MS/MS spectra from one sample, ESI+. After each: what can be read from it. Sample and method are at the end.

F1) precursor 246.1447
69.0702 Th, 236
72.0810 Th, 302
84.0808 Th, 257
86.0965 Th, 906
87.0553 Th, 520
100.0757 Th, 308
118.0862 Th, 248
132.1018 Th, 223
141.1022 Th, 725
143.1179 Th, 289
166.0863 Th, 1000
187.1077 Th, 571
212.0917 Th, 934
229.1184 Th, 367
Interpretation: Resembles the [M+H]+ spectrum of aspartylleucine (CC(C)CC(NC(=O)C(N)CC(=O)O)C(=O)O, m/z 247.1288); the precursor differs by +HN -O. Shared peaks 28, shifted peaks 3. Likely C10H19N3O4, observed as [M+H]+. Treat the relationship as a lead only. Retention time: 0.5 min.
Peaks: 229.1184: C10H17N2O4+ loss of NH3; 187.1077: C8H15N2O3+ loss of C2H5NO; 166.0863: C9H12NO2+ loss of CH8N2O2; 143.1179: C7H15N2O+; 141.1022: C7H13N2O+; 132.1018: C6H14NO2+; 87.0553: C3H7N2O+; 86.0965: C5H12N+; 84.0808: C5H10N+; 72.0810: C4H10N+; 69.0702: C5H9+

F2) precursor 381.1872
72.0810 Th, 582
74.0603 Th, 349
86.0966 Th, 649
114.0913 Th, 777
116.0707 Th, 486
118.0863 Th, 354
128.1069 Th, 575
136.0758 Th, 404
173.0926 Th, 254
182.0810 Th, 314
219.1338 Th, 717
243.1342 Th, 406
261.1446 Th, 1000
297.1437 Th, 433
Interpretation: Likely formula C15H28N2O9 ([M+H]+, ion C15H29N2O9+). Retention time: 0.5 min.
Peaks: 297.1437: C14H21N2O5+ loss of CH8O4; 261.1446: C11H21N2O5+; 243.1342: C11H19N2O4+; 219.1338: C9H19N2O4+; 182.0810: C9H12NO3+; 173.0926: C7H13N2O3+; 136.0758: C8H10NO+; 128.1069: C7H14NO+; 118.0863: C5H12NO2+; 116.0707: C5H10NO2+; 114.0913: C6H12NO+; 86.0966: C5H12N+; 74.0603: C3H8NO+; 72.0810: C4H10N+

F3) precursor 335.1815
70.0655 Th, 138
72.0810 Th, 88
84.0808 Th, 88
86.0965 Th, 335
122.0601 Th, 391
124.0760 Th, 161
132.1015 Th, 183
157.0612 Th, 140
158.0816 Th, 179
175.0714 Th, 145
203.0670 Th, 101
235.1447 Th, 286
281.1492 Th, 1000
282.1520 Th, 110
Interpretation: Likely formula C14H26N2O7 ([M+H]+, ion C14H27N2O7+). Retention time: 0.6 min.
Peaks: 281.1492: C14H21N2O4+ loss of 3 H2O; 235.1447: C13H19N2O2+; 203.0670: C7H11N2O5+; 175.0714: C6H11N2O4+; 158.0816: C7H12NO3+; 157.0612: C6H9N2O3+; 132.1015: C6H14NO2+; 124.0760: C7H10NO+; 122.0601: C7H8NO+; 86.0965: C5H12N+; 84.0808: C5H10N+; 72.0810: C4H10N+; 70.0655: C4H8N+

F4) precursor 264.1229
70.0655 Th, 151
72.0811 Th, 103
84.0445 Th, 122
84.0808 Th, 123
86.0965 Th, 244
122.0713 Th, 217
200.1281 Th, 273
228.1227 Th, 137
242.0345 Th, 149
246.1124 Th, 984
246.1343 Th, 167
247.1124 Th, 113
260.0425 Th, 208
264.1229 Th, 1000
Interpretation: Likely formula C14H17NO4 ([M+H]+, ion C14H18NO4+). Retention time: 0.6 min.
Peaks: 264.1229: C14H18NO4+ precursor; 246.1124: C14H16NO3+ loss of H2O; 86.0965: C5H12N+; 84.0808: C5H10N+; 84.0445: C4H6NO+; 72.0811: C4H10N+; 70.0655: C4H8N+

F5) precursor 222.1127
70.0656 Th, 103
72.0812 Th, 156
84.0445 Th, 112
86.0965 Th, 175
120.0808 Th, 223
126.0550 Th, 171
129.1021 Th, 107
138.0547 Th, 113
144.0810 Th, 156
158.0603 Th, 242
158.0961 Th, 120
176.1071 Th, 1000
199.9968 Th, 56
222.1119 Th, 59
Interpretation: Likely formula C12H15NO3 ([M+H]+, ion C12H16NO3+). Retention time: 0.7 min.
Peaks: 222.1119: C12H16NO3+ precursor; 176.1071: C11H14NO+ loss of CH2O2; 158.0961: C11H12N+ loss of CH2O2 + H2O; 158.0603: C10H8NO+ loss of C2H8O2; 144.0810: C10H10N+ loss of C2H6O3; 138.0547: C7H8NO2+ loss of C5H8O; 126.0550: C6H8NO2+ loss of C6H8O; 120.0808: C8H10N+; 86.0965: C5H12N+; 84.0445: C4H6NO+; 72.0812: C4H10N+; 70.0656: C4H8N+
Possible structures for C12H15NO3 [M+H]+ (probability): 9% 3-phenyl-2-(propanoylamino)propanoic acid, CCC(=O)NC(Cc1ccccc1)C(=O)O; 6% 2-(2-oxopropylamino)-3-phenylpropanoic acid, CC(=O)CNC(Cc1ccccc1)C(=O)O; 85% none of these

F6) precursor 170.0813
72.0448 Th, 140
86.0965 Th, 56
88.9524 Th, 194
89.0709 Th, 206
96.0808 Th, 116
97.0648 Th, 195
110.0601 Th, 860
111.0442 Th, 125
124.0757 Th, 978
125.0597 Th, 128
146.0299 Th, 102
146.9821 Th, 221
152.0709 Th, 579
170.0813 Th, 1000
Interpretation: Likely formula C8H11NO3 ([M+H]+, ion C8H12NO3+). Retention time: 0.7 min.
Peaks: 170.0813: C8H12NO3+ precursor; 152.0709: C8H10NO2+ loss of H2O; 125.0597: C7H9O2+ loss of CH3NO; 124.0757: C7H10NO+ loss of CH2O2; 111.0442: C6H7O2+ loss of C2H5NO; 110.0601: C6H8NO+ loss of C2H4O2; 97.0648: C6H9O+ loss of C2H3NO2; 96.0808: C6H10N+ loss of C2H2O3; 86.0965: C5H12N+ loss of C3O3; 72.0448: C3H6NO+ loss of C5H6O2

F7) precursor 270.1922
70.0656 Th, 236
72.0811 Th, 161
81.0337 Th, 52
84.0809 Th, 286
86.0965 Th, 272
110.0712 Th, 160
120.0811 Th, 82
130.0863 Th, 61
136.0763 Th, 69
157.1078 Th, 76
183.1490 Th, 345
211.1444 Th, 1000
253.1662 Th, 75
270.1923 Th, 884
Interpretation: Likely formula C12H23N5O2 ([M+H]+, ion C12H24N5O2+). Retention time: 0.7 min.
Peaks: 270.1923: C12H24N5O2+ precursor; 253.1662: C12H21N4O2+ loss of NH3; 211.1444: C11H19N2O2+ loss of CH5N3; 183.1490: C10H19N2O+ loss of C2H5N3O; 157.1078: C6H13N4O+; 136.0763: C8H10NO+; 130.0863: C6H12NO2+; 120.0811: C8H10N+; 110.0712: C5H8N3+; 86.0965: C5H12N+; 84.0809: C5H10N+; 81.0337: C5H5O+; 72.0811: C4H10N+; 70.0656: C4H8N+
Possible structures for C12H23N5O2 [M+H]+ (probability): 19% cyclo(L-Leu-Arg), CC(C)CC1NC(=O)C(CCCNC(=N)N)NC1=O; 7% CCC(C)C1NC(=O)C(CCCNC(=N)N)NC1=O (in silico); 74% none of these

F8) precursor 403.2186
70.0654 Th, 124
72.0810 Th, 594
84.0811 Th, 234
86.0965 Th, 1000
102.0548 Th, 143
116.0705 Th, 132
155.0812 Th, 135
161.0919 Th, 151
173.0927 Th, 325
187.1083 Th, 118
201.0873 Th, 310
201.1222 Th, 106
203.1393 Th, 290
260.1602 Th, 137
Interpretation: Likely formula C17H30N4O7 ([M+H]+, ion C17H31N4O7+). Retention time: 0.7 min.
Peaks: 260.1602: C11H22N3O4+; 203.1393: C9H19N2O3+; 201.0873: C8H13N2O4+; 187.1083: C8H15N2O3+; 173.0927: C7H13N2O3+; 161.0919: C6H13N2O3+; 155.0812: C7H11N2O2+; 116.0705: C5H10NO2+; 102.0548: C4H8NO2+; 86.0965: C5H12N+; 84.0811: C5H10N+; 72.0810: C4H10N+; 70.0654: C4H8N+

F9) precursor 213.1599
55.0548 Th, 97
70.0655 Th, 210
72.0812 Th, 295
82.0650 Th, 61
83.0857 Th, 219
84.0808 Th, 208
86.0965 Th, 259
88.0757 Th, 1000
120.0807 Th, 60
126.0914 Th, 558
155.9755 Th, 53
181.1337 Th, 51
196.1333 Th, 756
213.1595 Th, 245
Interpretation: The ion is C11H21N2O2+. Retention time: 0.8 min.
Peaks: 213.1595: C11H21N2O2+ precursor; 196.1333: C11H18NO2+ loss of NH3; 181.1337: C10H17N2O+ loss of CH4O; 126.0914: C7H12NO+ loss of C4H9NO; 120.0807: C8H10N+ loss of C3H11NO2; 88.0757: C4H10NO+; 86.0965: C5H12N+; 84.0808: C5H10N+; 83.0857: C6H11+; 82.0650: C5H8N+; 72.0812: C4H10N+; 70.0655: C4H8N+; 55.0548: C4H7+

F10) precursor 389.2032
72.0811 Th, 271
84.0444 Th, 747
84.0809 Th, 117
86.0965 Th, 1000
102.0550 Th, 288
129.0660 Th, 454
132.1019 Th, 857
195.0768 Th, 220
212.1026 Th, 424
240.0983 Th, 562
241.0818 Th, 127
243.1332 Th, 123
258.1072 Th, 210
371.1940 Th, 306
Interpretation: Likely formula C16H28N4O7 ([M+H]+, ion C16H29N4O7+). Retention time: 0.8 min.
Peaks: 371.1940: C16H27N4O6+ loss of H2O; 258.1072: C10H16N3O5+; 243.1332: C11H19N2O4+; 241.0818: C10H13N2O5+; 240.0983: C10H14N3O4+; 212.1026: C9H14N3O3+; 195.0768: C9H11N2O3+; 132.1019: C6H14NO2+; 129.0660: C5H9N2O2+; 102.0550: C4H8NO2+; 86.0965: C5H12N+; 84.0809: C5H10N+; 84.0444: C4H6NO+; 72.0811: C4H10N+
Possible structures for C16H28N4O7 [M+H]+ (probability): 34% Gln-Glu-Leu, CC(C)CC(NC(=O)C(CCC(=O)O)NC(=O)C(N)CCC(N)=O)C(=O)O; 9% Gln-Glu-Ile, CCC(C)C(NC(=O)C(CCC(=O)O)NC(=O)C(N)CCC(N)=O)C(=O)O; 8% Glu-Gln-Leu, CC(C)CC(NC(=O)C(CCC(N)=O)NC(=O)C(N)CCC(=O)O)C(=O)O; 49% none of these

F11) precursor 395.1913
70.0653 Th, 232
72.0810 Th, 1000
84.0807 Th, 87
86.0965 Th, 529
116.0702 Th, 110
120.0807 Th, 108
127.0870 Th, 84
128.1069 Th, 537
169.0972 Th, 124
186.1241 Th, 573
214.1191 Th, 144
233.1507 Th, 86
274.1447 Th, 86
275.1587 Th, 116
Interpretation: Likely formula C18H26N4O6 ([M+H]+, ion C18H27N4O6+). Retention time: 1.0 min.
Peaks: 275.1587: C12H23N2O5+; 274.1447: C16H20NO3+; 233.1507: C10H21N2O4+; 214.1191: C9H16N3O3+; 186.1241: C8H16N3O2+; 169.0972: C8H13N2O2+; 128.1069: C7H14NO+; 127.0870: C6H11N2O+; 120.0807: C8H10N+; 116.0702: C5H10NO2+; 86.0965: C5H12N+; 84.0807: C5H10N+; 72.0810: C4H10N+; 70.0653: C4H8N+
Possible structures for C18H26N4O6 [M+H]+ (probability): 53% Asn-Val-Tyr, CC(C)C(NC(=O)C(N)CC(N)=O)C(=O)NC(Cc1ccc(O)cc1)C(=O)O; 4% Val-Asn-Tyr, CC(C)C(N)C(=O)NC(CC(N)=O)C(=O)NC(Cc1ccc(O)cc1)C(=O)O; 43% none of these

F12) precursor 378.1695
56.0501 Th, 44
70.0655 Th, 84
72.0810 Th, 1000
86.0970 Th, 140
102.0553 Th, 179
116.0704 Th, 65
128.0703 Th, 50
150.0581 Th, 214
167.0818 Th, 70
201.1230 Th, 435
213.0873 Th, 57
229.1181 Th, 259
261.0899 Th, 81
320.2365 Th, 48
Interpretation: Likely formula C15H27N3O6S ([M+H]+, ion C15H28N3O6S+). Retention time: 1.0 min.
Peaks: 261.0899: C10H17N2O4S+; 229.1181: C10H17N2O4+; 213.0873: C9H13N2O4+; 201.1230: C9H17N2O3+; 167.0818: C8H11N2O2+; 150.0581: C5H12NO2S+; 128.0703: C6H10NO2+; 116.0704: C5H10NO2+; 102.0553: C4H8NO2+; 86.0970: C5H12N+; 72.0810: C4H10N+; 70.0655: C4H8N+; 56.0501: C3H6N+
Possible structures for C15H27N3O6S [M+H]+ (probability): 50% Val-Glu-Met, CSCCC(NC(=O)C(CCC(=O)O)NC(=O)C(N)C(C)C)C(=O)O; 50% none of these

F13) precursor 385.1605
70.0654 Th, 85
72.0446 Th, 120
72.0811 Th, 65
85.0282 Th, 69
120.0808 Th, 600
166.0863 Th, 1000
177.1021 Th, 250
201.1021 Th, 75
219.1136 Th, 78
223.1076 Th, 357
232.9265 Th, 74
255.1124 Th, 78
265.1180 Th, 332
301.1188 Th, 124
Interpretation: Likely formula C17H24N2O8 ([M+H]+, ion C17H25N2O8+). Retention time: 1.1 min.
Peaks: 301.1188: C16H17N2O4+ loss of CH8O4; 265.1180: C13H17N2O4+; 255.1124: C15H15N2O2+; 223.1076: C11H15N2O3+; 219.1136: C12H15N2O2+; 201.1021: C12H13N2O+; 177.1021: C10H13N2O+; 166.0863: C9H12NO2+; 120.0808: C8H10N+; 85.0282: C4H5O2+; 72.0811: C4H10N+; 72.0446: C3H6NO+; 70.0654: C4H8N+
Possible structures for C17H24N2O8 [M+H]+ (probability): 17% O=C(CNC1OC(CO)C(O)C(O)C1O)NC(Cc1ccccc1)C(=O)O (in silico); 83% none of these

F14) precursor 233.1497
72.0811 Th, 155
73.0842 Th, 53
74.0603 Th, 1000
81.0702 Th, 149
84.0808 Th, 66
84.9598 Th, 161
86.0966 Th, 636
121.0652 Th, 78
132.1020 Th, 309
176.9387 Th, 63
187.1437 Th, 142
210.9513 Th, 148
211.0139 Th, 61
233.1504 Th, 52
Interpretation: Likely formula C10H20N2O4 ([M+H]+, ion C10H21N2O4+). Retention time: 1.1 min.
Peaks: 233.1504: C10H21N2O4+ precursor; 187.1437: C9H19N2O2+ loss of CH2O2; 132.1020: C6H14NO2+; 121.0652: C8H9O+; 86.0966: C5H12N+; 84.0808: C5H10N+; 81.0702: C6H9+; 74.0603: C3H8NO+; 72.0811: C4H10N+
Possible structures for C10H20N2O4 [M+H]+ (probability): 17% Threonylleucine, CC(C)CC(NC(=O)C(N)C(C)O)C(=O)O; 8% Thr-Ile, CCC(C)C(NC(=O)C(N)C(C)O)C(=O)O; 75% none of these

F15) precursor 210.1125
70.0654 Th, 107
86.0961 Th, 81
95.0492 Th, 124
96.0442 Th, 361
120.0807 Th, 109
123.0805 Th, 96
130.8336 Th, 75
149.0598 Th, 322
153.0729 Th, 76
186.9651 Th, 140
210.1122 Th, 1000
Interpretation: The ion is C11H16NO3+. Retention time: 1.2 min.
Peaks: 210.1122: C11H16NO3+ precursor; 149.0598: C9H9O2+ loss of C2H7NO; 123.0805: C8H11O+ loss of C3H5NO2; 120.0807: C8H10N+ loss of C3H6O3; 96.0442: C5H6NO+; 95.0492: C6H7O+; 86.0961: C5H12N+; 70.0654: C4H8N+
Possible structures for C11H15NO3 [M+H]+ (probability): 26% N,N-bis(2-hydroxyethyl)benzamide, O=C(c1ccccc1)N(CCO)CCO; 74% none of these

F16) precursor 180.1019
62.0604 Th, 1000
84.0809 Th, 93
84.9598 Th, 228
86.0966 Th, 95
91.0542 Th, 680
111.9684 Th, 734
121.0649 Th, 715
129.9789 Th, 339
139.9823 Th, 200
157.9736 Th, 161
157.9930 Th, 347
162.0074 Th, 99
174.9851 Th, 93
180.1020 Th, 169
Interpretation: Likely formula C10H13NO2 ([M+H]+, ion C10H14NO2+). Retention time: 1.7 min.
Peaks: 180.1020: C10H14NO2+ precursor; 121.0649: C8H9O+ loss of C2H5NO; 91.0542: C7H7+ loss of C3H7NO2; 84.0809: C5H10N+ loss of C5H4O2; 62.0604: C2H8NO+
Possible structures for C10H13NO2 [M+H]+ (probability): 39% N-(2-hydroxyethyl)-2-phenylacetamide, O=C(Cc1ccccc1)NCCO; 61% none of these

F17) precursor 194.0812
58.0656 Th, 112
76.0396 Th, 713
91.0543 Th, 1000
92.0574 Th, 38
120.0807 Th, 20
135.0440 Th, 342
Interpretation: Best structure, with high confidence: Phenylacetylglycine, O=C(O)CNC(=O)Cc1ccccc1 (C10H11NO3, [M+H]+). Class: Carboxylic acids and derivatives. Retention time: 1.8 min.
Peaks: 135.0440: C8H7O2+ loss of C2H5NO; 91.0543: C7H7+ benzyl/tropylium; 76.0396: C2H6NO2+; 58.0656: C3H8N+
Possible structures for C10H11NO3 [M+H]+ (probability): 93% Phenylacetylglycine, O=C(O)CNC(=O)Cc1ccccc1; 7% none of these

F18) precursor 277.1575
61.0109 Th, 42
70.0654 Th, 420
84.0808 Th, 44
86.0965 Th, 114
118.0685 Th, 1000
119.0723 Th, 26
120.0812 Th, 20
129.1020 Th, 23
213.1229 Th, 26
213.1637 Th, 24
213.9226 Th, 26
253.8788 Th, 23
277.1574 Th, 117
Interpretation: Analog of Met-Leu (CSCCC(N)C(=O)NC(CC(C)C)C(=O)O); mass difference +14.0157, +CH2. (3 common, 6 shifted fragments) Formula C12H24N2O3S, [M+H]+. Reads as one more CH2 (methylated form or homolog). The formula is firmer than the structure. Retention time: 1.9 min.
Peaks: 277.1574: C12H25N2O3S+ precursor; 120.0812: C8H10N+; 118.0685: C5H12NS+; 86.0965: C5H12N+; 84.0808: C5H10N+; 70.0654: C4H8N+; 61.0109: C2H5S+

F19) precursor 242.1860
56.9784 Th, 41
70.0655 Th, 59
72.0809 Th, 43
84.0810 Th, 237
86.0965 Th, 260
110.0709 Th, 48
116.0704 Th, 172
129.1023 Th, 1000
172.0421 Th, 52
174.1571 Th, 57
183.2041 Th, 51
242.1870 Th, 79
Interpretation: The ion is C12H24N3O2+. Retention time: 2.0 min.
Peaks: 242.1870: C12H24N3O2+ precursor; 129.1023: C6H13N2O+; 116.0704: C5H10NO2+; 110.0709: C5H8N3+; 86.0965: C5H12N+; 84.0810: C5H10N+; 72.0809: C4H10N+; 70.0655: C4H8N+
Possible structures (probability): 9% isoleucyl-lysine, CCC(C)C(N)C(=O)NC(CCCCN)C(=O)O as [M+H-H2O]+; 8% 3-(4-aminobutyl)-6-(2-methylpropyl)piperazine-2,5-dione, CC(C)CC1NC(=O)C(CCCCN)NC1=O as [M+H]+; 83% none of these

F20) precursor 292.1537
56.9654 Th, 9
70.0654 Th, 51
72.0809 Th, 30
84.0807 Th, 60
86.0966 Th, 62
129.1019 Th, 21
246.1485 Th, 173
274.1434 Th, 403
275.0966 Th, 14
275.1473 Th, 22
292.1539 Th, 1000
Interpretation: Ion formula probably C16H22NO4+. Retention time: 2.0 min.
Peaks: 292.1539: C16H22NO4+ precursor; 274.1434: C16H20NO3+ loss of H2O; 246.1485: C15H20NO2+ loss of CH2O2; 86.0966: C5H12N+; 84.0807: C5H10N+; 72.0809: C4H10N+; 70.0654: C4H8N+

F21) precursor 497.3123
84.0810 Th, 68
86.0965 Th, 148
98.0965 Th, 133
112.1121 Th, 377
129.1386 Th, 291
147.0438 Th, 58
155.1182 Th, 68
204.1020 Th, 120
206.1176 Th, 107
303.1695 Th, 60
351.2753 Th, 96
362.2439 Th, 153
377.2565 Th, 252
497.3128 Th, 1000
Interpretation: Likely formula C28H40N4O4 ([M+H]+, ion C28H41N4O4+). Retention time: 2.2 min.
Peaks: 497.3128: C28H41N4O4+ precursor; 362.2439: C20H32N3O3+; 351.2753: C19H35N4O2+; 303.1695: C17H23N2O3+; 206.1176: C12H16NO2+; 204.1020: C12H14NO2+; 155.1182: C8H15N2O+; 147.0438: C9H7O2+; 129.1386: C7H17N2+; 112.1121: C7H14N+; 98.0965: C6H12N+; 86.0965: C5H12N+; 84.0810: C5H10N+
Possible structures for C28H40N4O4 [M+H]+ (probability): 20% O=C1CC(c2ccc(O)cc2)NCCCNCCCCN(C(=O)CCc2ccc(O)cc2)CCCN1 (in silico); 80% none of these

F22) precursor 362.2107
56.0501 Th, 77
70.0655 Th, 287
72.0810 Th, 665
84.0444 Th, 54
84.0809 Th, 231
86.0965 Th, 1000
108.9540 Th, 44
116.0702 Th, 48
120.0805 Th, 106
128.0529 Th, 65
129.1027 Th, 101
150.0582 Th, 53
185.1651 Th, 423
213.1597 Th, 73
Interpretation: Likely formula C16H31N3O4S ([M+H]+, ion C16H32N3O4S+). Class: Polypeptides. Retention time: 2.3 min.
Peaks: 213.1597: C11H21N2O2+; 185.1651: C10H21N2O+; 150.0582: C5H12NO2S+; 129.1027: C6H13N2O+; 128.0529: C6H10NS+; 120.0805: C8H10N+; 116.0702: C5H10NO2+; 86.0965: C5H12N+; 84.0809: C5H10N+; 84.0444: C4H6NO+; 72.0810: C4H10N+; 70.0655: C4H8N+; 56.0501: C3H6N+
Possible structures for C16H31N3O4S [M+H]+ (probability): 19% Ile-Val-Met, CCC(C)C(N)C(=O)NC(C(=O)NC(CCSC)C(=O)O)C(C)C; 5% Leu-Val-Met, CSCCC(NC(=O)C(NC(=O)C(N)CC(C)C)C(C)C)C(=O)O; 4% Val-Ile-Met, CCC(C)C(NC(=O)C(N)C(C)C)C(=O)NC(CCSC)C(=O)O; 72% none of these

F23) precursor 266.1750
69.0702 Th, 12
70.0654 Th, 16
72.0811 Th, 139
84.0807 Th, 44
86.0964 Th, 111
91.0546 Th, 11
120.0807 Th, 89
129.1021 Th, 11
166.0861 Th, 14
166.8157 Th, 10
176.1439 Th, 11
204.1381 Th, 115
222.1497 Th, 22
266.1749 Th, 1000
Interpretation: The ion is C15H24NO3+. Class: Carboxylic acids and derivatives. Retention time: 2.3 min.
Peaks: 266.1749: C15H24NO3+ precursor; 222.1497: C13H20NO2+ loss of C2H4O; 204.1381: C13H18NO+ loss of C2H6O2; 176.1439: C12H18N+ loss of C3H6O3; 166.0861: C9H12NO2+; 120.0807: C8H10N+; 91.0546: C7H7+; 86.0964: C5H12N+; 84.0807: C5H10N+; 72.0811: C4H10N+; 70.0654: C4H8N+; 69.0702: C5H9+

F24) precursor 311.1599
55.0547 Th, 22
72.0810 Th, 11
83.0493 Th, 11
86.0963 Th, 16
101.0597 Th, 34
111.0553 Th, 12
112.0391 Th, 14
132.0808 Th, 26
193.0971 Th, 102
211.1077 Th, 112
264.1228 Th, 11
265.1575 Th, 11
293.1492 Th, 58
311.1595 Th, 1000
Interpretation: Ion formula probably C15H23N2O5+. Retention time: 2.3 min.
Peaks: 311.1595: C15H23N2O5+ precursor; 293.1492: C15H21N2O4+ loss of H2O; 264.1228: C14H18NO4+ loss of CH5NO; 211.1077: C10H15N2O3+; 193.0971: C10H13N2O2+; 132.0808: C9H10N+; 112.0391: C5H6NO2+; 111.0553: C5H7N2O+; 101.0597: C5H9O2+; 86.0963: C5H12N+; 83.0493: C5H7O+; 72.0810: C4H10N+; 55.0547: C4H7+
Possible structures for C15H22N2O5 [M+H]+ (probability): 31% 5-[[3-(4-carboxybutoxy)-2-pyridinyl]amino]pentanoic acid, O=C(O)CCCCNc1ncccc1OCCCCC(=O)O; 3% O=C(O)CCCCN(CCCCC(=O)O)c1ncccc1O (in silico); 66% none of these

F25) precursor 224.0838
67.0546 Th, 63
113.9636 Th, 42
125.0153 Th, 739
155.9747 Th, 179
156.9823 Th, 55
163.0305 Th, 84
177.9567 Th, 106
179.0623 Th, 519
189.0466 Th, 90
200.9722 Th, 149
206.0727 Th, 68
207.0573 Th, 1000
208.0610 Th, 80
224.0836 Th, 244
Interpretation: The ion is C12H15ClNO+. Class: Benzene and substituted derivatives. Retention time: 2.4 min.
Peaks: 224.0836: C12H15ClNO+ precursor; 207.0573: C12H12ClO+ loss of NH3; 206.0727: C12H13ClN+ loss of H2O; 189.0466: C12H10Cl+ loss of H2O + NH3; 179.0623: C11H12Cl+ loss of CH3NO; 163.0305: C10H8Cl+ loss of C2H7NO; 125.0153: C7H6Cl+ loss of C5H9NO; 67.0546: C5H7+

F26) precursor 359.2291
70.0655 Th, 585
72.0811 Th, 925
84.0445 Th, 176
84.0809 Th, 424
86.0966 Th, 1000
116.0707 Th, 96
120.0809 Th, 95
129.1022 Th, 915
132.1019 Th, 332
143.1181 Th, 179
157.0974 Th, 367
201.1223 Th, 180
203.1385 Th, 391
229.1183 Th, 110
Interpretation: Likely formula C16H30N4O5 ([M+H]+, ion C16H31N4O5+). Retention time: 2.4 min.
Peaks: 229.1183: C10H17N2O4+; 203.1385: C9H19N2O3+; 201.1223: C9H17N2O3+; 157.0974: C7H13N2O2+; 143.1181: C7H15N2O+; 132.1019: C6H14NO2+; 129.1022: C6H13N2O+; 120.0809: C8H10N+; 116.0707: C5H10NO2+; 86.0966: C5H12N+; 84.0809: C5H10N+; 84.0445: C4H6NO+; 72.0811: C4H10N+; 70.0655: C4H8N+
Possible structures for C16H30N4O5 [M+H]+ (probability): 13% CCC(C)C(NC(=O)C(C)NC(=O)C(NC(=O)CN)C(C)C)C(=O)O (in silico); 87% none of these

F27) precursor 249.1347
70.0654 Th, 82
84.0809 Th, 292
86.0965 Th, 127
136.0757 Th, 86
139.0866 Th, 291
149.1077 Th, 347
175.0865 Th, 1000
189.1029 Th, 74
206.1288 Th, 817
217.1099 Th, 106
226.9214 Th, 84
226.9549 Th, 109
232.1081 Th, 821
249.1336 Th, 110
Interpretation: Ion formula probably C12H17N4O2+. Retention time: 2.4 min.
Peaks: 249.1336: C12H17N4O2+ precursor; 232.1081: C12H14N3O2+ loss of NH3; 206.1288: C11H16N3O+ loss of HNCO; 189.1029: C11H13N2O+ loss of CH4N2O; 175.0865: C10H11N2O+ loss of C2H6N2O; 149.1077: C9H13N2+; 139.0866: C7H11N2O+; 136.0757: C8H10NO+; 86.0965: C5H12N+; 84.0809: C5H10N+; 70.0654: C4H8N+

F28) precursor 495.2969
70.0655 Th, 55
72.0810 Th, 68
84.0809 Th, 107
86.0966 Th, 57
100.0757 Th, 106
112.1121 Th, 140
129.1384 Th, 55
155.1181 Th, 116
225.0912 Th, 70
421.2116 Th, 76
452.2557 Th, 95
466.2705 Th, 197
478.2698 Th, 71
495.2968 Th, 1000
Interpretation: Likely formula C28H38N4O4 ([M+H]+, ion C28H39N4O4+). Retention time: 2.5 min.
Peaks: 495.2968: C28H39N4O4+ precursor; 478.2698: C28H36N3O4+ loss of NH3; 466.2705: C27H36N3O4+ loss of CH3N; 452.2557: C26H34N3O4+ loss of C2H5N; 421.2116: C25H29N2O4+ loss of C3H10N2; 225.0912: C15H13O2+; 155.1181: C8H15N2O+; 129.1384: C7H17N2+; 112.1121: C7H14N+; 100.0757: C5H10NO+; 86.0966: C5H12N+; 84.0809: C5H10N+; 72.0810: C4H10N+; 70.0655: C4H8N+
Possible structures for C28H38N4O4 [M+H]+ (probability): 17% O=C1CC2NCCCNCCCCN(CCCN1)C(=O)CCc1ccc(O)c(c1)Oc1ccc2cc1 (in silico); 3% O=C1CC2NCCCNCCCCN(CCCN1)C(=O)C(Cc1ccc(O)cc1)c1cc2ccc1O (in silico); 80% none of these

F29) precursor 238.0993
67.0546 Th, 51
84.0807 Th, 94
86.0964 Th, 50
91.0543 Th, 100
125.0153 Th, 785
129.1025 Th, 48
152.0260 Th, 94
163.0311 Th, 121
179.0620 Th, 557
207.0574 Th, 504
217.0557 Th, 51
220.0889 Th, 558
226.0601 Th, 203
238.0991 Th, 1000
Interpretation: Best structure, with high confidence: Ketamine, CNC1(c2ccccc2Cl)CCCCC1=O (C13H16ClNO, [M+H]+). Class: Benzene and substituted derivatives. Retention time: 2.5 min.
Peaks: 238.0991: C13H17ClNO+ precursor; 220.0889: C13H15ClN+ loss of H2O; 207.0574: C12H12ClO+ loss of CH5N; 179.0620: C11H12Cl+ loss of C2H5NO; 163.0311: C10H8Cl+ loss of C3H9NO; 152.0260: C8H7ClN+ loss of C5H10O; 125.0153: C7H6Cl+ chlorobenzyl; 91.0543: C7H7+; 86.0964: C5H12N+; 84.0807: C5H10N+; 67.0546: C5H7+
Possible structures for C13H16ClNO [M+H]+ (probability): 92% Ketamine, CNC1(c2ccccc2Cl)CCCCC1=O; 8% none of these

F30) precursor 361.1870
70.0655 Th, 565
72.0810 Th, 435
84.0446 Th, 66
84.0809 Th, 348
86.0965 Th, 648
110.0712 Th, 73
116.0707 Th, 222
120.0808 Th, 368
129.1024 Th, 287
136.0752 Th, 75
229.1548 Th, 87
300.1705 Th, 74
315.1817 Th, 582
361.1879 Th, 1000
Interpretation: The ion is C18H25N4O4+. Retention time: 2.5 min.
Peaks: 361.1879: C18H25N4O4+ precursor; 315.1817: C17H23N4O2+ loss of CH2O2; 300.1705: C17H22N3O2+ loss of CH3NO2; 229.1548: C11H21N2O3+; 136.0752: C8H10NO+; 129.1024: C6H13N2O+; 120.0808: C8H10N+; 116.0707: C5H10NO2+; 110.0712: C5H8N3+; 86.0965: C5H12N+; 84.0809: C5H10N+; 84.0446: C4H6NO+; 72.0810: C4H10N+; 70.0655: C4H8N+

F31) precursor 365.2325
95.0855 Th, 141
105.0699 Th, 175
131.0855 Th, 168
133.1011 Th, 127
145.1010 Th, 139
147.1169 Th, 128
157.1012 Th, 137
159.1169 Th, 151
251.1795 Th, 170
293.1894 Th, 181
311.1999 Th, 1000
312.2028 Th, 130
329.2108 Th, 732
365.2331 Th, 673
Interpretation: Likely formula C21H32O5 ([M+H]+, ion C21H33O5+). Retention time: 2.5 min.
Peaks: 365.2331: C21H33O5+ precursor; 329.2108: C21H29O3+ loss of 2 H2O; 311.1999: C21H27O2+ loss of 3 H2O; 293.1894: C21H25O+ loss of H8O4; 251.1795: C19H23+; 159.1169: C12H15+; 157.1012: C12H13+; 147.1169: C11H15+; 145.1010: C11H13+; 133.1011: C10H13+; 131.0855: C10H11+; 105.0699: C8H9+; 95.0855: C7H11+
Possible structures for C21H32O5 [M+H]+ (probability): 14% 18-Hydroxy-11-dehydrotetrahydrocorticosterone, CC12CCC(O)CC1CCC1C2C(=O)CC2(CO)C(C(=O)CO)CCC12; 8% Tetrahydrocortisone, CC12CCC(O)CC1CCC1C2C(=O)CC2(C)C1CCC2(O)C(=O)CO; 4% Tetrahydroaldosterone, CC12CCC(O)CC1CCC1C2C2CC3(C(O)O2)C(C(=O)CO)CCC13; 74% none of these

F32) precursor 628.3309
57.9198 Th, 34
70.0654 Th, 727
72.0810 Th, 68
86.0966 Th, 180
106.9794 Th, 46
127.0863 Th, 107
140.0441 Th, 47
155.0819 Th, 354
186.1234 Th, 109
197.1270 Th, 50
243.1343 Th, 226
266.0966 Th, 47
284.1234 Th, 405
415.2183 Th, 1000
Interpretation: Likely formula C27H45N7O10 ([M+H]+, ion C27H46N7O10+). Class: Carboxylic acids and derivatives. Retention time: 2.6 min.
Peaks: 415.2183: C18H31N4O7+; 284.1234: C12H18N3O5+; 266.0966: C20H12N+; 186.1234: C8H16N3O2+; 155.0819: C7H11N2O2+; 127.0863: C6H11N2O+; 86.0966: C5H12N+; 72.0810: C4H10N+; 70.0654: C4H8N+

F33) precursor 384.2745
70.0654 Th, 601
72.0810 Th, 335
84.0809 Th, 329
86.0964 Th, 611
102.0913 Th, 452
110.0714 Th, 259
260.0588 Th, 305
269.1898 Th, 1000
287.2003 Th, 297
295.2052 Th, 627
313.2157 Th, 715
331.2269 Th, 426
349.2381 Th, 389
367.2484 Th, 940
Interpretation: The ion is C21H38NO5+. Retention time: 2.6 min.
Peaks: 367.2484: C21H35O5+ loss of NH3; 349.2381: C21H33O4+ loss of H2O + NH3; 331.2269: C21H31O3+ loss of 2 H2O + NH3; 313.2157: C21H29O2+ loss of H9NO3; 295.2052: C21H27O+ loss of H11NO4; 287.2003: C19H27O2+ loss of C2H11NO3; 269.1898: C19H25O+

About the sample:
Species: Rattus norvegicus
Instrument: maXis
Study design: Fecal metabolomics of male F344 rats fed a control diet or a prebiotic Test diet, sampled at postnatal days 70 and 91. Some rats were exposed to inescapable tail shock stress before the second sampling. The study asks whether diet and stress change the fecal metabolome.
Sample: material: feces; method: C18 reverse-phase LC-MS/MS, positive polarity
Project: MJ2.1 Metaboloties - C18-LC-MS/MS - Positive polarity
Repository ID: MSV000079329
